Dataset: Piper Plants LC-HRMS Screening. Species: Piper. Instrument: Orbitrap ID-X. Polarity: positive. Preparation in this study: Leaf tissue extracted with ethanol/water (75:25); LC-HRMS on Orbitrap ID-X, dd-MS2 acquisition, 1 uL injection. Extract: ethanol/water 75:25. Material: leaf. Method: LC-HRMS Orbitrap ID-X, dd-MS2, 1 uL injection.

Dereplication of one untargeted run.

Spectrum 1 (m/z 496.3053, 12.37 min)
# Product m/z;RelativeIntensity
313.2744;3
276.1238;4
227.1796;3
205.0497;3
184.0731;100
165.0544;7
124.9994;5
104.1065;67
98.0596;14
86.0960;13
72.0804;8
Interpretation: Fragment formulas: 184.0731 C5H15NO4P+, 165.0544 C9H9O3+, 104.1065 C5H14NO+, 98.0596 C5H8NO+, 86.0960 C5H12N+, 72.0804 C4H10N+. Lipid PC 15:0 (C23H46NO8P, [M+H]+); chains and positions are not fixed. Estimated probability 0.90.

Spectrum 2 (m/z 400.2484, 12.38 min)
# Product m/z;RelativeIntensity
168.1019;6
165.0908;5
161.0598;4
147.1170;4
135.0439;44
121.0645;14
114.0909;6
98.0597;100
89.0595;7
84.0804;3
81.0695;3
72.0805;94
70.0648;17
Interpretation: Peaks explained: 135.0439 C8H7O2+, 98.0597 C5H8NO+, 72.0805 C4H10N+, 70.0648 C4H8N+. Likely formula C24H33NO4 ([M+H]+, ion C24H34NO4+). Class: Benzodioxoles. Estimated probability 0.93.

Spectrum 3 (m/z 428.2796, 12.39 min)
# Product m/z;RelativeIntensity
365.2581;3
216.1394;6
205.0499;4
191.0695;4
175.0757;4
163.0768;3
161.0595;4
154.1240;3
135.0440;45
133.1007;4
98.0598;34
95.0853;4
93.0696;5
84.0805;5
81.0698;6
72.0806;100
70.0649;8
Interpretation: Peaks explained: 135.0440 C8H7O2+, 98.0598 C5H8NO+, 93.0696 C7H9+, 81.0698 C6H9+, 72.0806 C4H10N+, 70.0649 C4H8N+. Likely formula C26H37NO4 ([M+H]+, ion C26H38NO4+). Estimated probability 0.96.

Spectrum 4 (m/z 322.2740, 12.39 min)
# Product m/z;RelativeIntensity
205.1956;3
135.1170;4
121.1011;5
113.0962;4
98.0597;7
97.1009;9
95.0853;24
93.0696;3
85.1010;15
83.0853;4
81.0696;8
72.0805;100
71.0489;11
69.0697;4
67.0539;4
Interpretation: Composition C20H36NO2+; not identified further. Estimated probability 1.00.

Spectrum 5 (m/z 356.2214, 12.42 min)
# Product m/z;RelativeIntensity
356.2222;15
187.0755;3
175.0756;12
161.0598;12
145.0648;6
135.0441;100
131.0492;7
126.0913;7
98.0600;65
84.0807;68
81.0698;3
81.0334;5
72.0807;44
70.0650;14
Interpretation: Fragments: 135.0441 C8H7O2+, 98.0600 C5H8NO+, 84.0807 C5H10N+. Composition C22H30NO3+; not identified further. Class: Benzodioxoles. Estimated probability 1.00.

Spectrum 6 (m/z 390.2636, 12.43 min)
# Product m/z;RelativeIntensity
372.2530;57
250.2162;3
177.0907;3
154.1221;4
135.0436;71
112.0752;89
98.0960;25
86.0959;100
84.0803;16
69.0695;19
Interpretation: Fragments: 372.2530 C23H34NO3+, 135.0436 C8H7O2+, 112.0752 C6H10NO+, 98.0960 C6H12N+, 86.0959 C5H12N+, 69.0695 C5H9+. Likely formula C23H35NO4 ([M+H]+, ion C23H36NO4+). Class: Benzodioxoles. Estimated probability 1.00.
Chance of each structure for C23H35NO4 [M+H]+: O=C(CCCCCCCCCC(O)c1ccc2c(c1)OCO2)N1CCCCC1 (in silico) 6% | O=C(CCCCCCCCC(O)Cc1ccc2c(c1)OCO2)N1CCCCC1 (in silico) 5% | none of these 89%

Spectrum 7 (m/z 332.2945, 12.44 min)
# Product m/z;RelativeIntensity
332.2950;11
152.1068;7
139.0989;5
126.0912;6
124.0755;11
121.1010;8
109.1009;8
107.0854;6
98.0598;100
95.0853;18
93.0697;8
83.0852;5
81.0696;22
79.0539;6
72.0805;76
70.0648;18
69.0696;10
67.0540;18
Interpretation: Fragments: 98.0598 C5H8NO+, 95.0853 C7H11+, 81.0696 C6H9+, 72.0805 C4H10N+, 70.0648 C4H8N+, 67.0540 C5H7+. Composition C22H38NO+; not identified further. Estimated probability 1.00.

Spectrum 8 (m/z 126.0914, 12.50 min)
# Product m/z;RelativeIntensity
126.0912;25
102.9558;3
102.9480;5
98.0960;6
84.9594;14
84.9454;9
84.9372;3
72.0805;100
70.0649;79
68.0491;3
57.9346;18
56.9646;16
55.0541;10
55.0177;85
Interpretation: Fragment formulas: 72.0805 C4H10N+, 70.0649 C4H8N+, 55.0541 C4H7+, 55.0177 C3H3O+. Likely formula C7H11NO ([M+H]+, ion C7H12NO+). Estimated probability 0.91.
Chance of each structure for C7H11NO [M+H]+: N-(2-methylprop-2-enyl)prop-2-enamide, C=CC(=O)NCC(=C)C 5% | CCC(=O)C1=NCCC1 5% | none of these 90%
